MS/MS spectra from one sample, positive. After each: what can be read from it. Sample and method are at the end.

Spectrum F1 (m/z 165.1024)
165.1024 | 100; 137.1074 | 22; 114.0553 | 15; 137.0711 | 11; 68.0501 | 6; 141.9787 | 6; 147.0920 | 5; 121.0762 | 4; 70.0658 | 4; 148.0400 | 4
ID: Ion formula C9H13N2O+; adduct and structure open. Confidence 0.94. Retention 49 s.
Peak formulas, by exact mass: 165.1024 C9H13N2O+ precursor; 147.0920 C9H11N2+ (H2O lost); 137.1074 C8H13N2+ (CO lost); 137.0711 C7H9N2O+ (C2H4 lost); 121.0762 C7H9N2+ (C2H4O lost); 70.0658 C4H8N+ (C5H5NO lost); 68.0501 C4H6N+ (C5H7NO lost)

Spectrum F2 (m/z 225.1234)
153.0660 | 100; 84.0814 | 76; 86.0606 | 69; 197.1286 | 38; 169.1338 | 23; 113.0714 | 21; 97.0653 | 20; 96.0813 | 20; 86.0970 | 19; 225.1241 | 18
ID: Ion formula C11H17N2O3+; adduct and structure open. Confidence 0.99. Retention 50 s.
Peak formulas, by exact mass: 225.1241 C11H17N2O3+ precursor; 197.1286 C10H17N2O2+ (CO lost); 169.1338 C9H17N2O+ (C2O2 lost); 153.0660 C7H9N2O2+ (C4H8O lost); 113.0714 C5H9N2O+; 97.0653 C6H9O+; 96.0813 C6H10N+; 86.0970 C5H12N+; 86.0606 C4H8NO+; 84.0814 C5H10N+

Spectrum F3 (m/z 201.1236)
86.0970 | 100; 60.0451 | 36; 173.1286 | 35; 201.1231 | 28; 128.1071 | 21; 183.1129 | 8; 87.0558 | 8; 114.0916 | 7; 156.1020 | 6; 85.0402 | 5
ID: C9H17N2O3+; most likely C9H16N2O3 as [M+H]+. No structure assigned. Class: Carboxylic acids and derivatives. Confidence 0.90. Retention 50 s.
Candidates, with the chance of each: CC(C)CC1N=C(O)C(CO)N=C1O as [M+H]+: 0.30; Cyclo-(Ile-Ser), CCC(C)C1NC(=O)C(CO)NC1=O as [M+H]+: 0.14; Serylleucine, CC(C)CC(NC(=O)C(N)CO)C(=O)O as [M+H-H2O]+: 0.05; other: 0.51
Peak formulas, by exact mass: 201.1231 C9H17N2O3+ precursor; 183.1129 C9H15N2O2+ (H2O lost); 173.1286 C8H17N2O2+ (CO lost); 156.1020 C8H14NO2+ (CH3NO lost); 128.1071 C7H14NO+ (C2H3NO2 lost); 114.0916 C6H12NO+ (C3H5NO2 lost); 87.0558 C3H7N2O+; 86.0970 C5H12N+; 85.0402 C3H5N2O+; 60.0451 C2H6NO+

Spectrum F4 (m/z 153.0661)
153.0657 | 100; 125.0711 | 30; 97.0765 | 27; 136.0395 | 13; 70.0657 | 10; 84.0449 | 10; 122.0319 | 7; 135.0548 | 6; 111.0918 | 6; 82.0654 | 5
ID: Ion formula C7H9N2O2+; adduct and structure open. Possibly formed in the source. Confidence 0.99. Retention 51 s.
Peak formulas, by exact mass: 153.0657 C7H9N2O2+ precursor; 136.0395 C7H6NO2+ (NH3 lost); 135.0548 C7H7N2O+ (H2O lost); 125.0711 C6H9N2O+ (CO lost); 97.0765 C5H9N2+ (C2O2 lost); 84.0449 C4H6NO+ (C3H3NO lost); 82.0654 C5H8N+ (C2HNO2 lost); 70.0657 C4H8N+ (C3HNO2 lost)

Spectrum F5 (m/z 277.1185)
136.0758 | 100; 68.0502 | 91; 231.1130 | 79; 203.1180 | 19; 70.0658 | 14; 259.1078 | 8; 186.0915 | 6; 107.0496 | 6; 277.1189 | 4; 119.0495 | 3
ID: C14H17N2O4+; most likely C14H16N2O4 as [M+H]+. No structure assigned. Confidence 0.97. Retention 54 s.
Peak formulas, by exact mass: 277.1189 C14H17N2O4+ precursor; 259.1078 C14H15N2O3+ (H2O lost); 231.1130 C13H15N2O2+ (CH2O2 lost); 203.1180 C12H15N2O+ (C2H2O3 lost); 186.0915 C12H12NO+ (C2H5NO3 lost); 136.0758 C8H10NO+; 107.0496 C7H7O+; 70.0658 C4H8N+; 68.0502 C4H6N+

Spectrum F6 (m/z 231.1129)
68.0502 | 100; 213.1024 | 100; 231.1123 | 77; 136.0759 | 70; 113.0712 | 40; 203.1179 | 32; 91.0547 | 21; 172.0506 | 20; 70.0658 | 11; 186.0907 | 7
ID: Ion formula C13H15N2O2+; adduct and structure open. Possibly formed in the source. Confidence 0.99. Retention 54 s.
Peak formulas, by exact mass: 231.1123 C13H15N2O2+ precursor; 213.1024 C13H13N2O+ (H2O lost); 203.1179 C12H15N2O+ (CO lost); 186.0907 C12H12NO+ (CH3NO lost); 136.0759 C8H10NO+ (C5H5NO lost); 113.0712 C5H9N2O+; 91.0547 C7H7+; 70.0658 C4H8N+; 68.0502 C4H6N+

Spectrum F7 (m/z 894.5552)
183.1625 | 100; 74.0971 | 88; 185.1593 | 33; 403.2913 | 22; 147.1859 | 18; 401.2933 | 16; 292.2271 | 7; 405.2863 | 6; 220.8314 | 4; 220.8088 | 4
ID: No confident match or formula. Retention 55 s.

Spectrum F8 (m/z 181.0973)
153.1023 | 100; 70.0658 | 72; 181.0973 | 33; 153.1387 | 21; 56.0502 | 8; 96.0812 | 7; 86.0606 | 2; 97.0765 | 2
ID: Ion formula C9H13N2O2+; adduct and structure open. Confidence 1.00. Retention 56 s.
Peak formulas, by exact mass: 181.0973 C9H13N2O2+ precursor; 153.1023 C8H13N2O+ (CO lost); 96.0812 C6H10N+ (C3H3NO2 lost); 70.0658 C4H8N+; 56.0502 C3H6N+

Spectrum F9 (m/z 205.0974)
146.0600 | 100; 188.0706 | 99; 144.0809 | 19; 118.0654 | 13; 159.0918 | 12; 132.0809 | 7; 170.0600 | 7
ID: C11H12N2O2, seen as [M+H]+. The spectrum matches Tryptophan, c1ccc2[nH]cc(CC(N)C(=O)O)c2c1 (MSI level 2). The isomer O=C(O)CNCc1c[nH]c2ccccc12 fits about as well. Compound class: Organoheterocyclic compounds > Indoles and derivatives. Retention 56 s.
Peak formulas, by exact mass: 188.0706 C11H10NO2+ (NH3 lost); 170.0600 C11H8NO+ (H2O + NH3 lost); 159.0918 C10H11N2+ (CH2O2 lost); 146.0600 C9H8NO+ (C2H5NO lost); 144.0809 C10H10N+ (CH3NO2 lost); 132.0809 C9H10N+ (C2H3NO2 lost); 118.0654 C8H8N+ (C3H5NO2 lost)

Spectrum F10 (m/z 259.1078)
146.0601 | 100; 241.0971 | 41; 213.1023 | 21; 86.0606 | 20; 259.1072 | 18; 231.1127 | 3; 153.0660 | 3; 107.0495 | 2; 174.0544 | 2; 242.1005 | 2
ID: Ion formula C14H15N2O3+; adduct and structure open. Confidence 1.00. Retention 57 s.
Candidates for C14H14N2O3 [M+H]+, with the chance of each: O=C1C(=Cc2ccccc2)NC(=O)C2(O)CCCN12: 0.14; O=C1CCCN1C(=O)Cc1c[nH]c2ccc(O)cc12 (in silico): 0.05; other: 0.81
Peak formulas, by exact mass: 259.1072 C14H15N2O3+ precursor; 241.0971 C14H13N2O2+ (H2O lost); 213.1023 C13H13N2O+ (CH2O2 lost); 146.0601 C9H8NO+; 86.0606 C4H8NO+

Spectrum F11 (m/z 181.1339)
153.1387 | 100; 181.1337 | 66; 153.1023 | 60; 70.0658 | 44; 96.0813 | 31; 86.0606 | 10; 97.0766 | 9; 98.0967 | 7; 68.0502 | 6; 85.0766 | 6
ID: Ion formula C10H17N2O+; adduct and structure open. Class: Carboxylic acids and derivatives. Confidence 1.00. Retention 57 s.
Peak formulas, by exact mass: 181.1337 C10H17N2O+ precursor; 153.1387 C9H17N2+ (CO lost); 153.1023 C8H13N2O+ (C2H4 lost); 98.0967 C6H12N+ (C4H5NO lost); 97.0766 C5H9N2+ (C5H8O lost); 96.0813 C6H10N+ (C4H7NO lost); 86.0606 C4H8NO+ (C6H9N lost); 85.0766 C4H9N2+ (C6H8O lost); 70.0658 C4H8N+; 68.0502 C4H6N+

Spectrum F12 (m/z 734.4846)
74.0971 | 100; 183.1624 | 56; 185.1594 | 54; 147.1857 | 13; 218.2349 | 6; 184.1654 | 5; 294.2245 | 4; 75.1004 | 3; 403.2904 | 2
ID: No confident match or formula. Retention 58 s.

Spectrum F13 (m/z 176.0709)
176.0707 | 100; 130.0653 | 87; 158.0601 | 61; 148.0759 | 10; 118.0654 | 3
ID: C10H10NO2+; most likely C10H9NO2 as [M+H]+. No structure assigned. Confidence 0.95. Retention 58 s.
Peak formulas, by exact mass: 176.0707 C10H10NO2+ precursor; 158.0601 C10H8NO+ (H2O lost); 148.0759 C9H10NO+ (CO lost); 130.0653 C9H8N+ (CH2O2 lost)

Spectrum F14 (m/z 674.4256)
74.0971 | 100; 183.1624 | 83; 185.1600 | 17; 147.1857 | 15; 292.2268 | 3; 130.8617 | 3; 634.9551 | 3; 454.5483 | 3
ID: Unknown. Retention 58 s.

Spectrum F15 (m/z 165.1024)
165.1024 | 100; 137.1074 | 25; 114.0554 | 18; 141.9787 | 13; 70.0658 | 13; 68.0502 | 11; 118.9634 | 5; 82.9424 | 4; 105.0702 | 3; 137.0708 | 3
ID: Ion formula C9H13N2O+; adduct and structure open. Confidence 0.94. Retention 60 s.
Peak formulas, by exact mass: 165.1024 C9H13N2O+ precursor; 137.1074 C8H13N2+ (CO lost); 137.0708 C7H9N2O+ (C2H4 lost); 105.0702 C8H9+ (CH4N2O lost); 70.0658 C4H8N+ (C5H5NO lost); 68.0502 C4H6N+ (C5H7NO lost)

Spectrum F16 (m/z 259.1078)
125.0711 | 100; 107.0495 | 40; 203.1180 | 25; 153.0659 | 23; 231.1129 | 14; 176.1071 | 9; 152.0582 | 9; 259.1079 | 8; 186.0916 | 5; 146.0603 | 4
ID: Ion formula C14H15N2O3+; adduct and structure open. Confidence 0.99. Retention 62 s.
Peak formulas, by exact mass: 259.1079 C14H15N2O3+ precursor; 231.1129 C13H15N2O2+ (CO lost); 203.1180 C12H15N2O+ (C2O2 lost); 186.0916 C12H12NO+ (C2H3NO2 lost); 176.1071 C11H14NO+ (C3HNO2 lost); 153.0659 C7H9N2O2+; 125.0711 C6H9N2O+; 107.0495 C7H7O+

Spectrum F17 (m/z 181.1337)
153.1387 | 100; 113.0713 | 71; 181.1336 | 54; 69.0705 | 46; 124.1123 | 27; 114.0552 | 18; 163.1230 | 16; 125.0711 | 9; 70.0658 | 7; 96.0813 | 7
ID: Ion formula C10H17N2O+; adduct and structure open. Confidence 1.00. Retention 63 s.
Candidates for C10H16N2O [M+H]+, with the chance of each: 2-cyano-N-(2-ethylcyclopropyl)-2-methylpropanamide, CCC1CC1NC(=O)C(C)(C)C#N: 0.08; 2-cyano-N-(2,2-dimethylcyclopropyl)-2-methylpropanamide, CC(C)(C#N)C(=O)NC1CC1(C)C: 0.08; other: 0.84
Peak formulas, by exact mass: 181.1336 C10H17N2O+ precursor; 163.1230 C10H15N2+ (H2O lost); 153.1387 C9H17N2+ (CO lost); 125.0711 C6H9N2O+ (C4H8 lost); 124.1123 C8H14N+ (C2H3NO lost); 113.0713 C5H9N2O+ (C5H8 lost); 96.0813 C6H10N+ (C4H7NO lost); 70.0658 C4H8N+; 69.0705 C5H9+

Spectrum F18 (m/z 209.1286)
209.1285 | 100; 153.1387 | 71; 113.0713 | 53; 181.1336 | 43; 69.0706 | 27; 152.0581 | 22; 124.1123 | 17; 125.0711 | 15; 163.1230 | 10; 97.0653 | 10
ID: Ion formula C11H17N2O2+; adduct and structure open. Confidence 0.94. Retention 63 s.
Peak formulas, by exact mass: 209.1285 C11H17N2O2+ precursor; 181.1336 C10H17N2O+ (CO lost); 163.1230 C10H15N2+ (CH2O2 lost); 153.1387 C9H17N2+ (C2O2 lost); 152.0581 C7H8N2O2+•; 125.0711 C6H9N2O+ (C5H8O lost); 124.1123 C8H14N+ (C3H3NO2 lost); 113.0713 C5H9N2O+ (C6H8O lost); 97.0653 C6H9O+; 69.0706 C5H9+

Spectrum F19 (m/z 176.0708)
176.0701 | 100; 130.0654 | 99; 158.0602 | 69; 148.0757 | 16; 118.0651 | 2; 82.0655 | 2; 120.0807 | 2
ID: C10H10NO2+; most likely C10H9NO2 as [M+H]+. No structure assigned. Confidence 0.95. Retention 63 s.
Peak formulas, by exact mass: 176.0701 C10H10NO2+ precursor; 158.0602 C10H8NO+ (H2O lost); 148.0757 C9H10NO+ (CO lost); 130.0654 C9H8N+ (CH2O2 lost)

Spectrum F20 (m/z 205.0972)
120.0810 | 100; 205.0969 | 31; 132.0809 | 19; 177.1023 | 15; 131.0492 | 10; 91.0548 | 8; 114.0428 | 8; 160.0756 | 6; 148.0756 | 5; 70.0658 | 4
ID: Ion formula C11H13N2O2+; adduct and structure open. Confidence 1.00. Retention 67 s.
Peak formulas, by exact mass: 205.0969 C11H13N2O2+ precursor; 177.1023 C10H13N2O+ (CO lost); 160.0756 C10H10NO+ (CH3NO lost); 148.0756 C9H10NO+ (C2H3NO lost); 132.0809 C9H10N+ (C2H3NO2 lost); 131.0492 C9H7O+ (C2H6N2O lost); 120.0810 C8H10N+ (C3H3NO2 lost); 91.0548 C7H7+

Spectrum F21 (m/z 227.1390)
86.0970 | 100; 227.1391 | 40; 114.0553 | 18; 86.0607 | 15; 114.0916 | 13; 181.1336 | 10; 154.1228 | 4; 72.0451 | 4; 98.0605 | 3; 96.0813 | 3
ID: C11H19N2O3+; most likely C11H18N2O3 as [M+H]+. No structure assigned. Class: Carboxylic acids and derivatives. Confidence 0.84. Retention 68 s.
Candidates for C11H18N2O3 [M+H]+, with the chance of each: cyclo(L-Leu-L-4-Hyp), CC(C)CC1NC(=O)C2CC(O)CN2C1=O: 0.15; CC(C)CC1NC(=O)C2C(O)CCN2C1=O: 0.11; CCC(C)C1NC(=O)C2CC(O)CN2C1=O: 0.06; CCC(C)C1NC(=O)C2C(O)CCN2C1=O: 0.04; CC(C)CC1N=C(O)C2CCC(O)N2C1=O: 0.03; other: 0.61
Peak formulas, by exact mass: 227.1391 C11H19N2O3+ precursor; 181.1336 C10H17N2O+ (CH2O2 lost); 154.1228 C9H16NO+ (C2H3NO2 lost); 114.0916 C6H12NO+; 114.0553 C5H8NO2+; 86.0970 C5H12N+; 86.0607 C4H8NO+

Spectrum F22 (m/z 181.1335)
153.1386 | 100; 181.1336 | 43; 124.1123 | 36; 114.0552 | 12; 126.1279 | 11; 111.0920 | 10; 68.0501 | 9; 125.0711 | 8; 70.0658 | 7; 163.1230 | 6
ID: Ion formula C10H17N2O+; adduct and structure open. Class: Carboxylic acids and derivatives. Confidence 1.00. Retention 68 s.
Peak formulas, by exact mass: 181.1336 C10H17N2O+ precursor; 163.1230 C10H15N2+ (H2O lost); 153.1386 C9H17N2+ (CO lost); 126.1279 C8H16N+ (C2HNO lost); 125.0711 C6H9N2O+ (C4H8 lost); 124.1123 C8H14N+ (C2H3NO lost); 111.0920 C6H11N2+ (C4H6O lost); 70.0658 C4H8N+; 68.0501 C4H6N+

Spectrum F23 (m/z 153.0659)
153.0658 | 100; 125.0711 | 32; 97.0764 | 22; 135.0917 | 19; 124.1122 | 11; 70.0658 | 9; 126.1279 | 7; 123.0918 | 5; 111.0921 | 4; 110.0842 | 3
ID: Ion formula C7H9N2O2+; adduct and structure open. Confidence 0.96. Retention 70 s.
Peak formulas, by exact mass: 153.0658 C7H9N2O2+ precursor; 125.0711 C6H9N2O+ (CO lost); 97.0764 C5H9N2+ (C2O2 lost); 70.0658 C4H8N+ (C3HNO2 lost)

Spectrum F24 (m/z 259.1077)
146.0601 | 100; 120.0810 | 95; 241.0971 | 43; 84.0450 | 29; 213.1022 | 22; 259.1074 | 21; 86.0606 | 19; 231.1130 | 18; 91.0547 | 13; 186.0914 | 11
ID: Ion formula C14H15N2O3+; adduct and structure open. Confidence 1.00. Retention 70 s.
Peak formulas, by exact mass: 259.1074 C14H15N2O3+ precursor; 241.0971 C14H13N2O2+ (H2O lost); 231.1130 C13H15N2O2+ (CO lost); 213.1022 C13H13N2O+ (CH2O2 lost); 186.0914 C12H12NO+ (C2H3NO2 lost); 146.0601 C9H8NO+; 120.0810 C8H10N+; 91.0547 C7H7+; 86.0606 C4H8NO+; 84.0450 C4H6NO+

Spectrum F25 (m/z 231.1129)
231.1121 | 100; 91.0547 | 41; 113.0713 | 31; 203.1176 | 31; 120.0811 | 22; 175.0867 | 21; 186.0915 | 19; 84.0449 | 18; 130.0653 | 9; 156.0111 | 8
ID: Ion formula C13H15N2O2+; adduct and structure open. Confidence 0.99. Retention 70 s.
Peak formulas, by exact mass: 231.1121 C13H15N2O2+ precursor; 203.1176 C12H15N2O+ (CO lost); 186.0915 C12H12NO+ (CH3NO lost); 175.0867 C10H11N2O+ (C3H4O lost); 130.0653 C9H8N+; 120.0811 C8H10N+; 113.0713 C5H9N2O+; 91.0547 C7H7+; 84.0449 C4H6NO+

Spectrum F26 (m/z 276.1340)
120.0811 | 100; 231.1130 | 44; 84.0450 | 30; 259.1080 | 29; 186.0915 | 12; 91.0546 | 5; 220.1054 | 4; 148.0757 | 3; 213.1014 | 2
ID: Ion formula C14H18N3O3+; adduct and structure open. Confidence 1.00. Retention 71 s.
Candidates for C14H17N3O3 [M+H]+, with the chance of each: Cyclo(S-Phe-S-Gln), NC(=O)CCC1NC(=O)C(Cc2ccccc2)NC1=O: 0.30; other: 0.70
Peak formulas, by exact mass: 259.1080 C14H15N2O3+ (NH3 lost); 231.1130 C13H15N2O2+ (CH3NO lost); 186.0915 C12H12NO+ (C2H6N2O2 lost); 120.0811 C8H10N+; 91.0546 C7H7+; 84.0450 C4H6NO+

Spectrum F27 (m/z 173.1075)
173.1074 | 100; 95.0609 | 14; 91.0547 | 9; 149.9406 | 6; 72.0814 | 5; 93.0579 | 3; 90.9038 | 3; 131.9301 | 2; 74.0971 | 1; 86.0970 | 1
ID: Ion formula C11H13N2+; adduct and structure open. Confidence 0.97. Retention 71 s.
Peak formulas, by exact mass: 173.1074 C11H13N2+ precursor; 95.0609 C5H7N2+ (C6H6 lost); 93.0579 C6H7N+•; 91.0547 C7H7+ (C4H6N2 lost)

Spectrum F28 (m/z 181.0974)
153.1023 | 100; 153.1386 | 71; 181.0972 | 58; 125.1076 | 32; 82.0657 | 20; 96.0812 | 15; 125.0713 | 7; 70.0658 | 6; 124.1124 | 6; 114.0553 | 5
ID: Ion formula C9H13N2O2+; adduct and structure open. Possibly formed in the source. Confidence 0.97. Retention 72 s.
Peak formulas, by exact mass: 181.0972 C9H13N2O2+ precursor; 153.1023 C8H13N2O+ (CO lost); 125.1076 C7H13N2+ (C2O2 lost); 125.0713 C6H9N2O+ (C3H4O lost); 114.0553 C5H8NO2+ (C4H5N lost); 96.0812 C6H10N+ (C3H3NO2 lost); 82.0657 C5H8N+ (C4H5NO2 lost); 70.0658 C4H8N+

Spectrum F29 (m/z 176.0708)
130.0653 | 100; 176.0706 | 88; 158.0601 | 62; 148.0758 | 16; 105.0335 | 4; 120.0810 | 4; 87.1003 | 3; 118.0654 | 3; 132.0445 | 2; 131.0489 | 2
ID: C10H10NO2+; most likely C10H9NO2 as [M+H]+. No structure assigned. Confidence 0.95. Retention 73 s.
Peak formulas, by exact mass: 176.0706 C10H10NO2+ precursor; 158.0601 C10H8NO+ (H2O lost); 148.0758 C9H10NO+ (CO lost); 130.0653 C9H8N+ (CH2O2 lost); 105.0335 C7H5O+ (C3H5NO lost)

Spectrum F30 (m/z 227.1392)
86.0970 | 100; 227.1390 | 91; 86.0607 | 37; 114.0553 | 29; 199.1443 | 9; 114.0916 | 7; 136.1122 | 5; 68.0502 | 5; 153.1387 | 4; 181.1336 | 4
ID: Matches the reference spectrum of cyclo(L-Leu-L-4-Hyp). Formula C11H18N2O3, ion [M+H]+, structure CC(C)CC1NC(=O)C2CC(O)CN2C1=O. Stereochemistry is not determined. Retention 74 s.
Peak formulas, by exact mass: 227.1390 C11H19N2O3+ precursor; 199.1443 C10H19N2O2+ (CO lost); 181.1336 C10H17N2O+ (CH2O2 lost); 153.1387 C9H17N2+ (C2H2O3 lost); 136.1122 C9H14N+ (C2H5NO3 lost); 114.0916 C6H12NO+; 114.0553 C5H8NO2+; 86.0970 C5H12N+; 86.0607 C4H8NO+; 68.0502 C4H6N+

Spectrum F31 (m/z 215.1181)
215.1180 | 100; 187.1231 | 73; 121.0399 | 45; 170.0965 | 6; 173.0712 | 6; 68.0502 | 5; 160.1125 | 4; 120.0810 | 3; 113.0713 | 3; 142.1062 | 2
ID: Ion formula C13H15N2O+; adduct and structure open. Confidence 0.99. Retention 75 s.
Peak formulas, by exact mass: 215.1180 C13H15N2O+ precursor; 187.1231 C12H15N2+ (CO lost); 173.0712 C10H9N2O+ (C3H6 lost); 170.0965 C12H12N+ (CH3NO lost); 160.1125 C11H14N+ (C2HNO lost); 121.0399 C6H5N2O+ (C7H10 lost); 120.0810 C8H10N+ (C5H5NO lost); 68.0502 C4H6N+

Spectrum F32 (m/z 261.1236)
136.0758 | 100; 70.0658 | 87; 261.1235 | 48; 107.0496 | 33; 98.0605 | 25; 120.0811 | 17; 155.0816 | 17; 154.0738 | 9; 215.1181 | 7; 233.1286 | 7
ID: [M+H]+ of cyclo(tyrosyl-prolyl) (C14H16N2O3); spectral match. O=C1C(Cc2ccc(O)cc2)N=C(O)C2CCCN12. Belongs to Carboxylic acids and derivatives. Retention 75 s.
Peak formulas, by exact mass: 261.1235 C14H17N2O3+ precursor; 233.1286 C13H17N2O2+ (CO lost); 155.0816 C7H11N2O2+ from *C1N=C(O)C2CCCN2C1=O; 136.0758 C8H10NO+ tyrosine immonium; 107.0496 C7H7O+ hydroxybenzyl; 98.0605 C5H8NO+; 70.0658 C4H8N+ pyrrolinium (proline/pyrrolidine immonium)

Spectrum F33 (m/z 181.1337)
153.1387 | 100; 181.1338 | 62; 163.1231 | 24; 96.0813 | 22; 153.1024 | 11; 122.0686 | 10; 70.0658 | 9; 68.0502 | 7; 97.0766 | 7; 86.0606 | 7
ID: Ion formula C10H17N2O+; adduct and structure open. Confidence 1.00. Retention 77 s.
Peak formulas, by exact mass: 181.1338 C10H17N2O+ precursor; 163.1231 C10H15N2+ (H2O lost); 153.1387 C9H17N2+ (CO lost); 153.1024 C8H13N2O+ (C2H4 lost); 97.0766 C5H9N2+ (C5H8O lost); 96.0813 C6H10N+ (C4H7NO lost); 86.0606 C4H8NO+ (C6H9N lost); 70.0658 C4H8N+; 68.0502 C4H6N+

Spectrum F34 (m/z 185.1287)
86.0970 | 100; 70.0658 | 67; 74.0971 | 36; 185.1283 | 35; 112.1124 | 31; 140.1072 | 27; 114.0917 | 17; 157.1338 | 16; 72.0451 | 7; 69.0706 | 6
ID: Ion formula C9H17N2O2+; adduct and structure open. Class: Carboxylic acids and derivatives. Confidence 1.00. Retention 77 s.
Candidates for C9H16N2O2 [M+H]+, with the chance of each: 3-methyl-6-(2-methylpropyl)piperazine-2,5-dione, CC(C)CC1NC(=O)C(C)NC1=O: 0.16; 3-[(2S)-Butan-2-yl]-6-methylpiperazine-2,5-dione, CCC(C)C1NC(=O)C(C)NC1=O: 0.08; other: 0.76
Peak formulas, by exact mass: 185.1283 C9H17N2O2+ precursor; 157.1338 C8H17N2O+ (CO lost); 140.1072 C8H14NO+ (CH3NO lost); 114.0917 C6H12NO+ (C3H5NO lost); 112.1124 C7H14N+ (C2H3NO2 lost); 86.0970 C5H12N+ (C4H5NO2 lost); 74.0971 C4H12N+; 72.0451 C3H6NO+; 70.0658 C4H8N+; 69.0706 C5H9+

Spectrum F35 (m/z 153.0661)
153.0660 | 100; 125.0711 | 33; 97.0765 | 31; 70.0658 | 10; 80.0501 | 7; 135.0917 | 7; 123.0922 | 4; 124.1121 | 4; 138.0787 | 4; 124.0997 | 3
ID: Ion formula C7H9N2O2+; adduct and structure open. Confidence 0.99. Retention 77 s.
Peak formulas, by exact mass: 153.0660 C7H9N2O2+ precursor; 125.0711 C6H9N2O+ (CO lost); 97.0765 C5H9N2+ (C2O2 lost); 80.0501 C5H6N+ (C2H3NO2 lost); 70.0658 C4H8N+ (C3HNO2 lost)

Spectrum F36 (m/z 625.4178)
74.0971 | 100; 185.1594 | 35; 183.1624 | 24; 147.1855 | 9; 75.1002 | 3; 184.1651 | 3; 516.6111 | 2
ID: No confident match or formula. Retention 78 s.

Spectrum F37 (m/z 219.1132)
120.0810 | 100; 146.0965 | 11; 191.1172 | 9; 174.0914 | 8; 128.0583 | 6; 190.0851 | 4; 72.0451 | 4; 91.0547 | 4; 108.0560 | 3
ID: Ion formula C12H15N2O2+; adduct and structure open. Confidence 1.00. Retention 79 s.
Candidates for C12H14N2O2 [M+H]+, with the chance of each: Cyclo(L-Phe-Ala), CC1NC(=O)C(Cc2ccccc2)NC1=O: 0.46; other: 0.54
Peak formulas, by exact mass: 174.0914 C11H12NO+ (CH3NO lost); 146.0965 C10H12N+ (C2H3NO2 lost); 120.0810 C8H10N+ (C4H5NO2 lost)

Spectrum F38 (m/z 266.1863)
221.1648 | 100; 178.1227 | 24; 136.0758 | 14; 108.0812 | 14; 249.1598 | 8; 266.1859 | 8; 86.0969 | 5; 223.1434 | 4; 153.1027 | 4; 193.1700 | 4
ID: Best ion formula, uncertain: C14H24N3O2+. Confidence 0.82. Retention 79 s.
Peak formulas, by exact mass: 266.1859 C14H24N3O2+ precursor; 249.1598 C14H21N2O2+ (NH3 lost); 221.1648 C13H21N2O+ (CH3NO lost); 178.1227 C11H16NO+ (C3H8N2O lost); 136.0758 C8H10NO+; 108.0812 C7H10N+; 86.0969 C5H12N+

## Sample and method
Species: Bacillus subtilis
Treatment: untreated control
Project: ChemProp2-Xenobiotic Metabolism
